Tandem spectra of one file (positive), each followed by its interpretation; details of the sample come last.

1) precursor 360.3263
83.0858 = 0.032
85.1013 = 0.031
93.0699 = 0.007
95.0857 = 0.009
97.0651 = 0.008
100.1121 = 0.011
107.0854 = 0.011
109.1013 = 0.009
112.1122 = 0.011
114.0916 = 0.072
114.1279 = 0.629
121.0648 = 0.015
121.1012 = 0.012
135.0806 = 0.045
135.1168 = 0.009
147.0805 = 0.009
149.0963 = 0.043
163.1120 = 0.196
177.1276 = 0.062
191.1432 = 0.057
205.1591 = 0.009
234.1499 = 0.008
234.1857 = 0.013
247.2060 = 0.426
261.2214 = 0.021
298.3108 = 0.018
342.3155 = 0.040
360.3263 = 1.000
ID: Likely formula C24H41NO ([M+H]+, ion C24H42NO+). Confidence 0.73. It comes off at 586 s.
Peak assignments: 83.0858 C6H11+; 85.1013 C6H13+; 114.0916 C6H12NO+; 114.1279 C7H16N+; 135.0806 C9H11O+; 149.0963 C10H13O+; 163.1120 C11H15O+; 177.1276 C12H17O+; 191.1432 C13H19O+; 247.2060 C17H27O+; 342.3155 C24H40N+; 360.3263 precursor

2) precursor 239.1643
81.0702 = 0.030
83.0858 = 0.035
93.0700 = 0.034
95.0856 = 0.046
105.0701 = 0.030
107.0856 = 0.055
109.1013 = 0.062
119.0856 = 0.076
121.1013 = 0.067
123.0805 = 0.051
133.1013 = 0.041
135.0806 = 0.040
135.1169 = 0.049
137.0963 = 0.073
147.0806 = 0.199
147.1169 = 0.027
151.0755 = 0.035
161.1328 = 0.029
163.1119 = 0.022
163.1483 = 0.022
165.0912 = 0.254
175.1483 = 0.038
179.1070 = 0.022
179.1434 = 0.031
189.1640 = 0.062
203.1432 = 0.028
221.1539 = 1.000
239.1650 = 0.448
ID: Likely formula C14H22O3 ([M+H]+, ion C14H23O3+). Confidence 0.92. It comes off at 555 s.
Peak assignments: 95.0856 C7H11+; 107.0856 C8H11+; 109.1013 C8H13+; 119.0856 C9H11+; 121.1013 C9H13+; 123.0805 C8H11O+; 133.1013 C10H13+; 135.1169 C10H15+; 137.0963 C9H13O+; 165.0912 C10H13O2+; 221.1539 C14H21O2+; 239.1650 precursor
Ranked candidates for C14H22O3 [M+H]+: 3,4-Dimethyl-5-pentyl-2-furanpropanoic acid, CCCCCc1oc(CCC(=O)O)c(C)c1C: 6%; CC1(C)CC2(O)OCC3=C2C(CCC3(C)C)O1: 5%; CC1=CC23OOC1(C)OC2(C)CCCC3(C)C: 4%; other: 85%

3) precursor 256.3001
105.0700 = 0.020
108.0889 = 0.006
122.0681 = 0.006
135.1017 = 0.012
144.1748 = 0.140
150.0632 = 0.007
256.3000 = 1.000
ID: Ion formula C17H38N+; adduct and structure open. Confidence 0.99. It comes off at 552 s.
Peak assignments: 144.1748 C9H22N+; 256.3000 precursor

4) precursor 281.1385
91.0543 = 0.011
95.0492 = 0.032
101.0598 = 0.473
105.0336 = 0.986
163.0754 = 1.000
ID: Likely formula C15H20O5 ([M+H]+, ion C15H21O5+). Likely class: Benzene and substituted derivatives. Confidence 0.98. It comes off at 575 s.
Peak assignments: 101.0598 C5H9O2+; 105.0336 C7H5O+; 163.0754 C10H11O2+

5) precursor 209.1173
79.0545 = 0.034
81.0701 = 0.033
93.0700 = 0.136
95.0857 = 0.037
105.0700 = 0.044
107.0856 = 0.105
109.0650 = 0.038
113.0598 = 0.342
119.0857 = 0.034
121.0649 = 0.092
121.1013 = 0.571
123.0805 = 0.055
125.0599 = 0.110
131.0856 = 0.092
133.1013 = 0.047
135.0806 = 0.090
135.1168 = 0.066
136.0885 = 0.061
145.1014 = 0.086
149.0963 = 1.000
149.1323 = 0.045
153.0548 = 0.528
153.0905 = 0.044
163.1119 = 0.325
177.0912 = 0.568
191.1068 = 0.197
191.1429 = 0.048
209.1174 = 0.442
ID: Ion formula C12H17O3+; adduct and structure open. Confidence 1.00. It comes off at 564 s.
Peak assignments: 93.0700 C7H9+; 105.0700 C8H9+; 107.0856 C8H11+; 113.0598 C6H9O2+; 121.0649 C8H9O+; 121.1013 C9H13+; 123.0805 C8H11O+; 125.0599 C7H9O2+; 131.0856 C10H11+; 133.1013 C10H13+; 135.0806 C9H11O+; 135.1168 C10H15+; 145.1014 C11H13+; 149.0963 C10H13O+; 153.0548 C8H9O3+; 153.0905 C9H13O2+; 163.1119 C11H15O+; 177.0912 C11H13O2+; 191.1068 C12H15O2+; 209.1174 precursor

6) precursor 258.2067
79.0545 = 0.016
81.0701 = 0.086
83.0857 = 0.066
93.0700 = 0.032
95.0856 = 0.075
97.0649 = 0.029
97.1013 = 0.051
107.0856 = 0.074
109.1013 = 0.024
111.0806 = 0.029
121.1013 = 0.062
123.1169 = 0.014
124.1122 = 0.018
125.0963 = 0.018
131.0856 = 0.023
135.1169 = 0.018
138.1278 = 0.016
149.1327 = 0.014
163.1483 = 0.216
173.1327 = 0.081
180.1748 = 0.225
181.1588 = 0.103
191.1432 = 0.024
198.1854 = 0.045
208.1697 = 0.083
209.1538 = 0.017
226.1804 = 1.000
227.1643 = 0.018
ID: Ion formula C14H28NO3+; adduct and structure open. Confidence 1.00. It comes off at 552 s.
Peak assignments: 81.0701 C6H9+; 83.0857 C6H11+; 95.0856 C7H11+; 97.1013 C7H13+; 107.0856 C8H11+; 121.1013 C9H13+; 163.1483 C12H19+; 173.1327 C13H17+; 180.1748 C12H22N+; 181.1588 C12H21O+; 198.1854 C12H24NO+; 208.1697 C13H22NO+; 226.1804 C13H24NO2+

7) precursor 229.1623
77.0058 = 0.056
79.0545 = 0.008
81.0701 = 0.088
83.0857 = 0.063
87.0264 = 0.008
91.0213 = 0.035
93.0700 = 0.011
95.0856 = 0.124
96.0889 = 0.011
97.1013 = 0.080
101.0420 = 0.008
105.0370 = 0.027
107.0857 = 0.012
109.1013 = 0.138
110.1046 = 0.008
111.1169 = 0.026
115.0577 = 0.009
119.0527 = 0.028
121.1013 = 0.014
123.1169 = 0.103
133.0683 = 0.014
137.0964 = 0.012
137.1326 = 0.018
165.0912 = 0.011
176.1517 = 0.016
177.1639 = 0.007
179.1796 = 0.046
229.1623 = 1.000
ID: Likely formula C13H24OS ([M+H]+, ion C13H25OS+). Confidence 0.92. It comes off at 567 s.
Peak assignments: 77.0058 C2H5OS+; 79.0545 C6H7+; 81.0701 C6H9+; 83.0857 C6H11+; 87.0264 C4H7S+; 91.0213 C3H7OS+; 93.0700 C7H9+; 95.0856 C7H11+; 97.1013 C7H13+; 101.0420 C5H9S+; 105.0370 C4H9OS+; 107.0857 C8H11+; 109.1013 C8H13+; 111.1169 C8H15+; 115.0577 C6H11S+; 119.0527 C5H11OS+; 121.1013 C9H13+; 123.1169 C9H15+; 133.0683 C6H13OS+; 137.0964 C9H13O+; 137.1326 C10H17+; 177.1639 C13H21+; 179.1796 C13H23+; 229.1623 precursor

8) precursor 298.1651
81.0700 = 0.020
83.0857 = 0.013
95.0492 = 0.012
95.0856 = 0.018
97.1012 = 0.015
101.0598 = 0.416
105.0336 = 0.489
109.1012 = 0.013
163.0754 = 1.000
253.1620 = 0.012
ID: Ion formula C15H24NO5+; adduct and structure open. Confidence 1.00. It comes off at 575 s.
Peak assignments: 101.0598 C5H9O2+; 105.0336 C7H5O+; 163.0754 C10H11O2+

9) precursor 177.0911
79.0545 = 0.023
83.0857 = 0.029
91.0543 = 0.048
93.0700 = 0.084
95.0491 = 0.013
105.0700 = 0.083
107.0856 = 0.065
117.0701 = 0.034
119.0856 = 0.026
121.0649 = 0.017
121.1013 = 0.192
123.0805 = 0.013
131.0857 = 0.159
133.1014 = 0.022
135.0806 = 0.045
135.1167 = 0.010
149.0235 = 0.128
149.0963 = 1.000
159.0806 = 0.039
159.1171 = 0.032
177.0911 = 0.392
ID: Ion formula C11H13O2+; adduct and structure open. Confidence 1.00. It comes off at 573 s.
Peak assignments: 91.0543 C7H7+; 93.0700 C7H9+; 105.0700 C8H9+; 107.0856 C8H11+; 121.1013 C9H13+; 131.0857 C10H11+; 135.0806 C9H11O+; 149.0963 C10H13O+; 177.0911 precursor

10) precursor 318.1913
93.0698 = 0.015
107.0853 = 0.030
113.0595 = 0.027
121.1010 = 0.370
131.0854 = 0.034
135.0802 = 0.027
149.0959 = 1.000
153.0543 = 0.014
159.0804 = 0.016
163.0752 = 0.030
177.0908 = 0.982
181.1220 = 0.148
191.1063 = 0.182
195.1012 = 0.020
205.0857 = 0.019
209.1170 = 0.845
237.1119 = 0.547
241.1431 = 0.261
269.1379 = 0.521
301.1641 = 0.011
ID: Likely formula C15H24O6 ([M+NH4]+, ion C15H28NO6+). Confidence 1.00. It comes off at 572 s.
Peak assignments: 121.1010 C9H13+; 149.0959 C10H13O+; 181.1220 C11H17O2+; 191.1063 C12H15O2+; 209.1170 C12H17O3+; 237.1119 C13H17O4+; 241.1431 C13H21O4+; 269.1379 C14H21O5+

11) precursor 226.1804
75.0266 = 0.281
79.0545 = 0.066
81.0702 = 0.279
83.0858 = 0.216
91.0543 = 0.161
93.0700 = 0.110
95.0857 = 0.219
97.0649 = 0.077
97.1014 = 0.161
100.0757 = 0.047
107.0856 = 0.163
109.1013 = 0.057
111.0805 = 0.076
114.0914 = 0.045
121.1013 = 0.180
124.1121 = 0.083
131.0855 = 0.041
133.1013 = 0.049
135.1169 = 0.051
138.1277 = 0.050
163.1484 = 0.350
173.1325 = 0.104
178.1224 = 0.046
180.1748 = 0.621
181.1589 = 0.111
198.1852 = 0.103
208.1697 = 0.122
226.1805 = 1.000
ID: Ion formula C13H24NO2+; adduct and structure open. Confidence 1.00. It comes off at 552 s.
Peak assignments: 79.0545 C6H7+; 81.0702 C6H9+; 83.0858 C6H11+; 91.0543 C7H7+; 93.0700 C7H9+; 95.0857 C7H11+; 97.0649 C6H9O+; 97.1014 C7H13+; 100.0757 C5H10NO+; 107.0856 C8H11+; 109.1013 C8H13+; 111.0805 C7H11O+; 114.0914 C6H12NO+; 121.1013 C9H13+; 124.1121 C8H14N+; 131.0855 C10H11+; 133.1013 C10H13+; 135.1169 C10H15+; 138.1277 C9H16N+; 163.1484 C12H19+; 173.1325 C13H17+; 178.1224 C11H16NO+; 180.1748 C12H22N+; 181.1589 C12H21O+; 198.1852 C12H24NO+; 208.1697 C13H22NO+; 226.1805 precursor

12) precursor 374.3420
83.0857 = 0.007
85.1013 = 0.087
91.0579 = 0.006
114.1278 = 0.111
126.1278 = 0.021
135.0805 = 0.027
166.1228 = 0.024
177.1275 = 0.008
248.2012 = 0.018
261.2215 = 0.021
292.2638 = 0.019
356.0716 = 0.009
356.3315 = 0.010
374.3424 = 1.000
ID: Likely formula C25H43NO ([M+H]+, ion C25H44NO+). Confidence 0.94. It comes off at 586 s.
Peak assignments: 83.0857 C6H11+; 85.1013 C6H13+; 114.1278 C7H16N+; 126.1278 C8H16N+; 135.0805 C9H11O+; 166.1228 C10H16NO+; 177.1275 C12H17O+; 248.2012 C16H26NO+; 261.2215 C18H29O+; 292.2638 C19H34NO+; 356.3315 C25H42N+; 374.3424 precursor

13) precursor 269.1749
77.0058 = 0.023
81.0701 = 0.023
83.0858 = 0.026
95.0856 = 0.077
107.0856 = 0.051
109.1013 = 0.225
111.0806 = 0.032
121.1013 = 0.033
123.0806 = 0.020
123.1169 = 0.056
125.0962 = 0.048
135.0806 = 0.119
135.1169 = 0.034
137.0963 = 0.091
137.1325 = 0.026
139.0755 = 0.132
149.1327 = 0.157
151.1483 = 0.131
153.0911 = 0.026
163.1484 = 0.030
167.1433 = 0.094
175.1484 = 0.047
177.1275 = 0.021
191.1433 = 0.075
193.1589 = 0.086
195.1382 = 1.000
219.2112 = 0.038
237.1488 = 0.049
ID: Likely formula C15H24O4 ([M+H]+, ion C15H25O4+). Confidence 0.91. It comes off at 593 s.
Peak assignments: 95.0856 C7H11+; 107.0856 C8H11+; 109.1013 C8H13+; 123.1169 C9H15+; 125.0962 C8H13O+; 135.0806 C9H11O+; 137.0963 C9H13O+; 139.0755 C8H11O2+; 149.1327 C11H17+; 151.1483 C11H19+; 167.1433 C11H19O+; 175.1484 C13H19+; 191.1433 C13H19O+; 193.1589 C13H21O+; 195.1382 C12H19O2+; 237.1488 C14H21O3+

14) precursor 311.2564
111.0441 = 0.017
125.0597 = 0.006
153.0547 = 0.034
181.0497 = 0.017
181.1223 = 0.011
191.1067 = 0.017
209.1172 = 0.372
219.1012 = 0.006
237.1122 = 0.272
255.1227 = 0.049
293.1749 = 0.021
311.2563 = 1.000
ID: Unknown. It comes off at 561 s.

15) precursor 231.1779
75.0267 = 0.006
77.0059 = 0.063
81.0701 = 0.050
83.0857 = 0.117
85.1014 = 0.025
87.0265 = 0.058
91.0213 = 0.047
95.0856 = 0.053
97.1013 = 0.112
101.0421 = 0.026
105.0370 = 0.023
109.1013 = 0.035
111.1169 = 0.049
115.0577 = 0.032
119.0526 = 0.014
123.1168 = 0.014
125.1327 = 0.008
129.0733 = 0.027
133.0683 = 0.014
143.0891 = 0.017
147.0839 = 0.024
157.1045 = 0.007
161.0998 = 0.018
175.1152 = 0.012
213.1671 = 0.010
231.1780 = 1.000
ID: Likely formula C13H26OS ([M+H]+, ion C13H27OS+). Confidence 0.96. It comes off at 602 s.
Peak assignments: 75.0267 C3H7S+; 77.0059 C2H5OS+; 81.0701 C6H9+; 83.0857 C6H11+; 85.1014 C6H13+; 87.0265 C4H7S+; 91.0213 C3H7OS+; 95.0856 C7H11+; 97.1013 C7H13+; 101.0421 C5H9S+; 105.0370 C4H9OS+; 109.1013 C8H13+; 111.1169 C8H15+; 115.0577 C6H11S+; 119.0526 C5H11OS+; 123.1168 C9H15+; 125.1327 C9H17+; 129.0733 C7H13S+; 133.0683 C6H13OS+; 143.0891 C8H15S+; 147.0839 C7H15OS+; 157.1045 C9H17S+; 161.0998 C8H17OS+; 175.1152 C9H19OS+; 213.1671 C13H25S+; 231.1780 precursor

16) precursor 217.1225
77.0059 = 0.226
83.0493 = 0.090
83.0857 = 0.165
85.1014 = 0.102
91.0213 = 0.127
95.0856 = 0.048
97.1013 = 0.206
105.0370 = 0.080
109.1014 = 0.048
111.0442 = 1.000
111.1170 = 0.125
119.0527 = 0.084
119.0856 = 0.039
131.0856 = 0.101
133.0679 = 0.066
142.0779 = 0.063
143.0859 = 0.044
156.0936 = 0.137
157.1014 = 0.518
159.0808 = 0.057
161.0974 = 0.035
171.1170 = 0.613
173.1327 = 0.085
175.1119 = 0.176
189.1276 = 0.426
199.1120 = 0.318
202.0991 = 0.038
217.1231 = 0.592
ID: Ion formula C14H17O2+; adduct and structure open. Confidence 1.00. It comes off at 546 s.
Peak assignments: 83.0493 C5H7O+; 83.0857 C6H11+; 85.1014 C6H13+; 95.0856 C7H11+; 97.1013 C7H13+; 109.1014 C8H13+; 111.0442 C6H7O2+; 131.0856 C10H11+; 143.0859 C11H11+; 156.0936 C12H12+•; 157.1014 C12H13+; 159.0808 C11H11O+; 171.1170 C13H15+; 173.1327 C13H17+; 175.1119 C12H15O+; 189.1276 C13H17O+; 199.1120 C14H15O+; 217.1231 precursor

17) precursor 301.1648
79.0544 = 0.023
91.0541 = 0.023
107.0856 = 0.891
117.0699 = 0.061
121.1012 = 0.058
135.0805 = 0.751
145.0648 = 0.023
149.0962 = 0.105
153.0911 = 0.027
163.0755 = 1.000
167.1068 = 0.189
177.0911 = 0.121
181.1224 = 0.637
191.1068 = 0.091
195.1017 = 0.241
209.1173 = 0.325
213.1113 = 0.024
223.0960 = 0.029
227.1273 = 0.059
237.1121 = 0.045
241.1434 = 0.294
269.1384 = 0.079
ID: Likely formula C15H24O6 ([M+H]+, ion C15H25O6+). Confidence 0.96. It comes off at 579 s.
Peak assignments: 107.0856 C8H11+; 117.0699 C9H9+; 121.1012 C9H13+; 135.0805 C9H11O+; 149.0962 C10H13O+; 163.0755 C10H11O2+; 167.1068 C10H15O2+; 181.1224 C11H17O2+; 191.1068 C12H15O2+; 195.1017 C11H15O3+; 209.1173 C12H17O3+; 227.1273 C12H19O4+; 237.1121 C13H17O4+; 241.1434 C13H21O4+; 269.1384 C14H21O5+

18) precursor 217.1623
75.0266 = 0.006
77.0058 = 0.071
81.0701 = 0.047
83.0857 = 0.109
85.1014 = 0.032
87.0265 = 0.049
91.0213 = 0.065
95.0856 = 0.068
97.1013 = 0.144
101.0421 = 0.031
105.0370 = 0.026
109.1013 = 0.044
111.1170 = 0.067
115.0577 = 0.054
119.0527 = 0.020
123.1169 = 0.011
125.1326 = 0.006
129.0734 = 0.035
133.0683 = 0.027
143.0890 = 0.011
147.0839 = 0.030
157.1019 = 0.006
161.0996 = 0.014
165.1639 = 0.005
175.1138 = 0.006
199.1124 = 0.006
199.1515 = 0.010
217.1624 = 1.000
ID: Likely formula C12H24OS ([M+H]+, ion C12H25OS+). Confidence 0.98. It comes off at 572 s.
Peak assignments: 77.0058 C2H5OS+; 81.0701 C6H9+; 83.0857 C6H11+; 85.1014 C6H13+; 87.0265 C4H7S+; 91.0213 C3H7OS+; 95.0856 C7H11+; 97.1013 C7H13+; 101.0421 C5H9S+; 105.0370 C4H9OS+; 109.1013 C8H13+; 111.1170 C8H15+; 115.0577 C6H11S+; 119.0527 C5H11OS+; 123.1169 C9H15+; 125.1326 C9H17+; 129.0734 C7H13S+; 133.0683 C6H13OS+; 143.0890 C8H15S+; 147.0839 C7H15OS+; 161.0996 C8H17OS+; 199.1515 C12H23S+; 217.1624 precursor

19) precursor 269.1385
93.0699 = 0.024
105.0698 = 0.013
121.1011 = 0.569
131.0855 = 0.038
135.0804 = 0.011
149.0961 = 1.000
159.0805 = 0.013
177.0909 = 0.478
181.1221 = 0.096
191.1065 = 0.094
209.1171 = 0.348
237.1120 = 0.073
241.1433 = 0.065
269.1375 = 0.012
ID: Ion formula C14H21O5+; adduct and structure open. Confidence 1.00. It comes off at 562 s.
Peak assignments: 121.1011 C9H13+; 149.0961 C10H13O+; 177.0909 C11H13O2+; 181.1221 C11H17O2+; 191.1065 C12H15O2+; 209.1171 C12H17O3+; 237.1120 C13H17O4+; 241.1433 C13H21O4+; 269.1375 precursor

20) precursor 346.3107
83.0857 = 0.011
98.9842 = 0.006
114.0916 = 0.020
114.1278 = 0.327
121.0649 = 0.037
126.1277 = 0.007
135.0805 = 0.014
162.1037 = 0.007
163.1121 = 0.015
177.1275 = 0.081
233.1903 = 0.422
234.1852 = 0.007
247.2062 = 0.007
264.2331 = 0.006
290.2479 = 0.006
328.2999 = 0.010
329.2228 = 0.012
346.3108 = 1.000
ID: Likely formula C23H39NO ([M+H]+, ion C23H40NO+). Confidence 0.74. It comes off at 568 s.
Peak assignments: 114.0916 C6H12NO+; 114.1278 C7H16N+; 121.0649 C8H9O+; 177.1275 C12H17O+; 233.1903 C16H25O+; 346.3108 precursor

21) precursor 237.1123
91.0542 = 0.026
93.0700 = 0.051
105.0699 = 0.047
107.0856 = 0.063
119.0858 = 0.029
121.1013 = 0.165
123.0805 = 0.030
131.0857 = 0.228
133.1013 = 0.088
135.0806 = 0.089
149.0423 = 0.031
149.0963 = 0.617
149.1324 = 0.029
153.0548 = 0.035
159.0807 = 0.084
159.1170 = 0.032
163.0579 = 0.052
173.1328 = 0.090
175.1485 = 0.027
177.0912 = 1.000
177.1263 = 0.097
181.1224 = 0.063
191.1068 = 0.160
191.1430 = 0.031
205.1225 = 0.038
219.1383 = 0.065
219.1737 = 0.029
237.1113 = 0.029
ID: Ion formula C13H17O4+; adduct and structure open. Confidence 1.00. It comes off at 573 s.
Peak assignments: 93.0700 C7H9+; 105.0699 C8H9+; 107.0856 C8H11+; 121.1013 C9H13+; 131.0857 C10H11+; 133.1013 C10H13+; 135.0806 C9H11O+; 149.0963 C10H13O+; 159.0807 C11H11O+; 177.0912 C11H13O2+; 181.1224 C11H17O2+; 191.1068 C12H15O2+; 237.1113 precursor

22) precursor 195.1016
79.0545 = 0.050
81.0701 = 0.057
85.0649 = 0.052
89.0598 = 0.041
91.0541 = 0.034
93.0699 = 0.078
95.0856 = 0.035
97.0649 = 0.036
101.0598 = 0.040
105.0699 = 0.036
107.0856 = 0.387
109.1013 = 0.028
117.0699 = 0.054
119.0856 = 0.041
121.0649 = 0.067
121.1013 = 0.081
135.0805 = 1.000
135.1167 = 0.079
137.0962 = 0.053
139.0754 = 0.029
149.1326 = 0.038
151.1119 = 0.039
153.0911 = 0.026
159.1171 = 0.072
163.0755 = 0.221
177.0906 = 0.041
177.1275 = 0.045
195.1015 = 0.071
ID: Ion formula C11H15O3+; adduct and structure open. Confidence 1.00. It comes off at 540 s.
Peak assignments: 79.0545 C6H7+; 81.0701 C6H9+; 85.0649 C5H9O+; 93.0699 C7H9+; 107.0856 C8H11+; 117.0699 C9H9+; 119.0856 C9H11+; 121.0649 C8H9O+; 121.1013 C9H13+; 135.0805 C9H11O+; 137.0962 C9H13O+; 163.0755 C10H11O2+; 177.0906 C11H13O2+; 195.1015 precursor

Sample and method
Source given for the study: environmental samples
Acquired on: Q Exactive
Preparation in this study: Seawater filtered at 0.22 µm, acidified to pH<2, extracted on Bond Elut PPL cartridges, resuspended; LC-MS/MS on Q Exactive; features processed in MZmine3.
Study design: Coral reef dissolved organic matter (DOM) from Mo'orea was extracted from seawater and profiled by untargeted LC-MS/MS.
Setting: coral reef, Mo'orea
Material: seawater DOM (PPL extract)
Method: Q Exactive LC-MS/MS, PPL extract
Dataset: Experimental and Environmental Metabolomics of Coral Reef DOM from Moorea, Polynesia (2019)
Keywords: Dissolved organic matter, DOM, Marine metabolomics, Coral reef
